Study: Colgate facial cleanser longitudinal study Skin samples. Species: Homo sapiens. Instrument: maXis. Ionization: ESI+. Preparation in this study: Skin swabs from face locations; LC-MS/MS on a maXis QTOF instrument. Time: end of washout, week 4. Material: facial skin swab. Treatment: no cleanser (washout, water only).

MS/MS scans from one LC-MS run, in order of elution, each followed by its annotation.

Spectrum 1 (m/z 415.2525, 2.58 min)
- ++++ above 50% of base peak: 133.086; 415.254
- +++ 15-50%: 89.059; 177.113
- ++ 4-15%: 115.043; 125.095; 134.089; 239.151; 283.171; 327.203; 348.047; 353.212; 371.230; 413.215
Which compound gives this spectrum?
Composition C18H39O10+; not identified further. Possibly formed in the source.
Annotated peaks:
- 415.254 = C18H39O10+ precursor
- 371.230 = C16H35O9+ (C2H4O lost)
- 327.203 = C14H31O8+ (C4H8O2 lost)
- 177.113 = C8H17O4+
- 133.086 = C6H13O3+
- 125.095 = C8H13O+
- 89.059 = C4H9O2+

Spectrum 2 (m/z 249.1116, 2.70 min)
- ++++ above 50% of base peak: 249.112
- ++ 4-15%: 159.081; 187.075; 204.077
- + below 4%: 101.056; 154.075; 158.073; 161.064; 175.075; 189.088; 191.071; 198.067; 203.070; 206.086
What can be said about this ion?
Composition C14H17O4+; not identified further.
Annotated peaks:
- 249.112 = C14H17O4+ precursor
- 203.070 = C12H11O3+ (C2H6O lost)
- 191.071 = C11H11O3+ (C3H6O lost)
- 187.075 = C12H11O2+ (C2H6O2 lost)
- 175.075 = C11H11O2+ (C3H6O2 lost)
- 159.081 = C11H11O+ (C3H6O3 lost)

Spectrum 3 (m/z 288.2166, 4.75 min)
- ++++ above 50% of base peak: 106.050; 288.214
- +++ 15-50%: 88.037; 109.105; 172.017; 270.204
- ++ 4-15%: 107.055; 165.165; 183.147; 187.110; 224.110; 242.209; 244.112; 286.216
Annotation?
Composition C15H30NO4+; not identified further. Likely class: Carboxylic acids and derivatives.
Annotated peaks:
- 288.214 = C15H30NO4+ precursor
- 270.204 = C15H28NO3+ (H2O lost)
- 242.209 = C14H28NO2+ (CH2O2 lost)
- 165.165 = C12H21+
- 106.050 = C3H8NO3+

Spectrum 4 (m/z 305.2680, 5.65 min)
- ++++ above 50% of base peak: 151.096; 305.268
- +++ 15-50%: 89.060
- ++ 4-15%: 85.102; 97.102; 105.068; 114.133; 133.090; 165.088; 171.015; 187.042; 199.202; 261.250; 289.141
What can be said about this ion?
Likely formula C17H36O4 ([M+H]+, ion C17H37O4+).
Annotated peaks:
- 305.268 = C17H37O4+ precursor
- 151.096 = C6H15O4+
- 97.102 = C7H13+
- 85.102 = C6H13+
Ranked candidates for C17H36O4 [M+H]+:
- 2-[2-(2-undecoxyethoxy)ethoxy]ethanol, CCCCCCCCCCCOCCOCCOCCO (0.30)
- 2-[2-[2-(3-methyldecoxy)ethoxy]ethoxy]ethanol, CCCCCCCC(C)CCOCCOCCOCCO (0.07)
- 2-[2-[2-(2-methyldecoxy)ethoxy]ethoxy]ethanol, CCCCCCCCC(C)COCCOCCOCCO (0.04)
- 2-[2-(2-undecan-5-yloxyethoxy)ethoxy]ethanol, CCCCCCC(CCCC)OCCOCCOCCO (0.03)
- other (0.56)

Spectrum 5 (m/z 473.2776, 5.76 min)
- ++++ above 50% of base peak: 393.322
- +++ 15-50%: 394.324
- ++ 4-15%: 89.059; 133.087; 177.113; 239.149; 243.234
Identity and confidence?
Likely formula C21H44O9S ([M+H]+, ion C21H45O9S+).
Annotated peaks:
- 393.322 = C21H45O6+ (SO3 lost)
- 239.149 = C10H23O6+
- 177.113 = C8H17O4+
- 133.087 = C6H13O3+
- 89.059 = C4H9O2+
Ranked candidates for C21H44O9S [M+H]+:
- CCCCCCCCCCCOCCOCCOCCOCCOCCOS(=O)(=O)O (in silico) (0.20)
- other (0.80)

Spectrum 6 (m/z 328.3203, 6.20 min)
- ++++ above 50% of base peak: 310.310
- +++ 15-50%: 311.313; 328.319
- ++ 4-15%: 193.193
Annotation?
Composition C20H42NO2+; not identified further.
Annotated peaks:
- 328.319 = C20H42NO2+ precursor
- 310.310 = C20H40NO+ (H2O lost)

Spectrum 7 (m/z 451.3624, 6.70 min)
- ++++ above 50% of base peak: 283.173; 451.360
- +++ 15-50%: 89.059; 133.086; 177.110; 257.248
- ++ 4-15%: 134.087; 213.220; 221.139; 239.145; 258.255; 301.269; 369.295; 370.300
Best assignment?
Likely formula C24H50O7 ([M+H]+, ion C24H51O7+).
Annotated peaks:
- 451.360 = C24H51O7+ precursor
- 283.173 = C12H27O7+
- 257.248 = C16H33O2+
- 213.220 = C14H29O+
Ranked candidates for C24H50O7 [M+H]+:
- Hexaethylene glycol monododecyl ether, CCCCCCCCCCCCOCCOCCOCCOCCOCCOCCO (0.46)
- other (0.54)

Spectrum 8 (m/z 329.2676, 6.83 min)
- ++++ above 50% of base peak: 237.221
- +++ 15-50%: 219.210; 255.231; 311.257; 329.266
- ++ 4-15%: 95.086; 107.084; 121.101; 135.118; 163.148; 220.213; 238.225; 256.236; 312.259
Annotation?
Composition C19H37O4+; not identified further.
Annotated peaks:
- 329.266 = C19H37O4+ precursor
- 311.257 = C19H35O3+ (H2O lost)
- 255.231 = C16H31O2+ (C3H6O2 lost)
- 237.221 = C16H29O+ (C3H8O3 lost)
- 219.210 = C16H27+
- 163.148 = C12H19+
- 121.101 = C9H13+
- 107.084 = C8H11+
- 95.086 = C7H11+

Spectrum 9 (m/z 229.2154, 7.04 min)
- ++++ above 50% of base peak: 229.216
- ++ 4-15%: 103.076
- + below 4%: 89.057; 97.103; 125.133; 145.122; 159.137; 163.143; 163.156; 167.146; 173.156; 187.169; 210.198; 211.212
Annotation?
Likely formula C14H28O2 ([M+H]+, ion C14H29O2+).
Annotated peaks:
- 229.216 = C14H29O2+ precursor
- 187.169 = C11H23O2+ (C3H6 lost)
- 159.137 = C9H19O2+ (C5H10 lost)
- 145.122 = C8H17O2+ (C6H12 lost)
- 125.133 = C9H17+
- 103.076 = C5H11O2+
Ranked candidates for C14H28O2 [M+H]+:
- Ethyl dodecanoate, CCCCCCCCCCCC(=O)OCC (0.21)
- 7-methyloctyl pentanoate, CCCCC(=O)OCCCCCCC(C)C (0.11)
- Dodecyl acetate, CCCCCCCCCCCCOC(C)=O (0.09)
- 7-methyloctyl 3-methylbutanoate, CC(C)CCCCCCOC(=O)CC(C)C (0.07)
- other (0.52)

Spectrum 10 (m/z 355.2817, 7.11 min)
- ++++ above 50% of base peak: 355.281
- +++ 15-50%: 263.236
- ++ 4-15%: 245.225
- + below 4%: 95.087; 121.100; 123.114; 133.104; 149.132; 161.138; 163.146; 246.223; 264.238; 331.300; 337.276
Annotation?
Composition C21H39O4+; not identified further.
Annotated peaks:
- 355.281 = C21H39O4+ precursor
- 263.236 = C18H31O+ (C3H8O3 lost)
- 245.225 = C18H29+
- 149.132 = C11H17+

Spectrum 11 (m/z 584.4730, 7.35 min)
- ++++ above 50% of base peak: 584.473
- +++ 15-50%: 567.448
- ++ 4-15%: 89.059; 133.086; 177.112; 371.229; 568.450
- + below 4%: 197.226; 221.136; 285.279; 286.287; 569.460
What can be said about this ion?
Likely formula C30H62O9 ([M+NH4]+, ion C30H66NO9+). Likely class: Organooxygen compounds.
Annotated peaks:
- 567.448 = C30H63O9+ (NH3 lost)
- 371.229 = C16H35O9+
- 285.279 = C18H37O2+
- 197.226 = C14H29+
- 177.112 = C8H17O4+
- 133.086 = C6H13O3+
- 89.059 = C4H9O2+
Ranked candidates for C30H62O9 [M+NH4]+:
- CCCCCCCCCCCCCCOCCOCCOCCOCCOCCOCCOCCOCCO (0.51)
- other (0.49)

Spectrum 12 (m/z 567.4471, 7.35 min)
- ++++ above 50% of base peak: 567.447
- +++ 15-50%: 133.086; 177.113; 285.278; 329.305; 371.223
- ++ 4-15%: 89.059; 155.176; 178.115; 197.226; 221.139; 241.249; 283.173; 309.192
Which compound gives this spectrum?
Likely formula C30H62O9 ([M+H]+, ion C30H63O9+).
Annotated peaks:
- 567.447 = C30H63O9+ precursor
- 329.305 = C20H41O3+
- 309.192 = C14H29O7+
- 285.278 = C18H37O2+
- 283.173 = C12H27O7+
- 221.139 = C10H21O5+
- 197.226 = C14H29+
- 177.113 = C8H17O4+
- 133.086 = C6H13O3+
- 89.059 = C4H9O2+
Ranked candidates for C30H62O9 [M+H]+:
- CCCCCCCCCCCCCCOCCOCCOCCOCCOCCOCCOCCOCCO (0.49)
- other (0.51)

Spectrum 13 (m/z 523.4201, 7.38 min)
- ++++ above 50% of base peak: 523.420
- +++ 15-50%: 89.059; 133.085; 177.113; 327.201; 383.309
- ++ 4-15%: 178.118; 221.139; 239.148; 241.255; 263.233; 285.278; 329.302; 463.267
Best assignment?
Likely formula C28H58O8 ([M+H]+, ion C28H59O8+). Likely class: Organooxygen compounds.
Annotated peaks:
- 523.420 = C28H59O8+ precursor
- 329.302 = C20H41O3+
- 327.201 = C14H31O8+
- 285.278 = C18H37O2+
- 239.148 = C10H23O6+
Ranked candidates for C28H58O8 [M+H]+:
- CCCCCCCCCCCCCCOCCOCCOCCOCCOCCOCCOCCO (0.45)
- other (0.55)

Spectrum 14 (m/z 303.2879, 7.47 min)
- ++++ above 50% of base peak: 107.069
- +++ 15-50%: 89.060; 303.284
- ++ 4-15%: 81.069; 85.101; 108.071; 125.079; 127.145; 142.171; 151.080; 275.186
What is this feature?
Likely formula C18H38O3 ([M+H]+, ion C18H39O3+).
Annotated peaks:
- 107.069 = C4H11O3+
- 85.101 = C6H13+
- 81.069 = C6H9+
Ranked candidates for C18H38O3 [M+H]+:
- 2-(2-tetradecoxyethoxy)ethanol, CCCCCCCCCCCCCCOCCOCCO (0.52)
- other (0.48)

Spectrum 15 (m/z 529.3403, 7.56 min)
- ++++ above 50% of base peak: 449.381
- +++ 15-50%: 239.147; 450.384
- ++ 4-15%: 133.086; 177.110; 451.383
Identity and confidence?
Likely formula C25H52O9S ([M+H]+, ion C25H53O9S+).
Annotated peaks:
- 449.381 = C25H53O6+ (SO3 lost)
- 133.086 = C6H13O3+
Ranked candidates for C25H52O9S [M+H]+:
- CCCCCCCCCCCCCCCOCCOCCOCCOCCOCCOS(=O)(=O)O (0.46)
- other (0.54)

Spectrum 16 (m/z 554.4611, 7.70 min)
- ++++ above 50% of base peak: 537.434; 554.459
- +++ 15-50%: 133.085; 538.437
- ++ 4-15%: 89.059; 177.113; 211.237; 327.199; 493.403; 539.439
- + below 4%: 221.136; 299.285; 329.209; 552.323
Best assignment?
Composition C29H64NO8+; not identified further. This ion alone may not settle the call.
Annotated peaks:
- 554.459 = C29H64NO8+ precursor
- 537.434 = C29H61O8+ (NH3 lost)
- 327.199 = C14H31O8+

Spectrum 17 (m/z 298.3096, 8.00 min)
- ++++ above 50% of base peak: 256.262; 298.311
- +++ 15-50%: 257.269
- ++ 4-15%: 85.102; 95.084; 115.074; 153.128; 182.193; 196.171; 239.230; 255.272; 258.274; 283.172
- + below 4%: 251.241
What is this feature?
Likely formula C19H39NO ([M+H]+, ion C19H40NO+).
Annotated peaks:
- 298.311 = C19H40NO+ precursor
- 256.262 = C16H34NO+ (C3H6 lost)
- 153.128 = C10H17O+
- 95.084 = C7H11+
- 85.102 = C6H13+
Ranked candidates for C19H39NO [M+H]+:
- Hexadecanoic acid propylamide, CCCCCCCCCCCCCCCC(=O)NCCC (0.12)
- Palmitoylisopropylamide, CCCCCCCCCCCCCCCC(=O)NC(C)C (0.09)
- other (0.79)

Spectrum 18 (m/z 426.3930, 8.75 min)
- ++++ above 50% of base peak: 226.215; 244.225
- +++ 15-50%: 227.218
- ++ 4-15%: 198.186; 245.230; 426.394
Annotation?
Likely formula C26H51NO3 ([M+H]+, ion C26H52NO3+).
Annotated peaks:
- 426.394 = C26H52NO3+ precursor
- 244.225 = C14H30NO2+
- 226.215 = C14H28NO+
- 198.186 = C12H24NO+
Ranked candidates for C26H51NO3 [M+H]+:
- 2-(dodecanoylamino)ethyl dodecanoate, CCCCCCCCCCCC(=O)NCCOC(=O)CCCCCCCCCCC (0.14)
- CCCCCCCCCCCC(=O)N(CCO)C(=O)CCCCCCCCCCC (in silico) (0.08)
- other (0.78)

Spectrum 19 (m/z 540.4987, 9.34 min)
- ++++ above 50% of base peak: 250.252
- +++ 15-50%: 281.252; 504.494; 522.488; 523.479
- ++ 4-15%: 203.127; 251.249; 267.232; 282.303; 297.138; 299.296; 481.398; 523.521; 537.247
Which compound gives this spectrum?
Composition C33H66NO4+; not identified further.
Annotated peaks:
- 522.488 = C33H64NO3+ (H2O lost)
- 299.296 = C19H39O2+
- 267.232 = C17H31O2+
- 250.252 = C17H32N+
- 203.127 = C10H19O4+
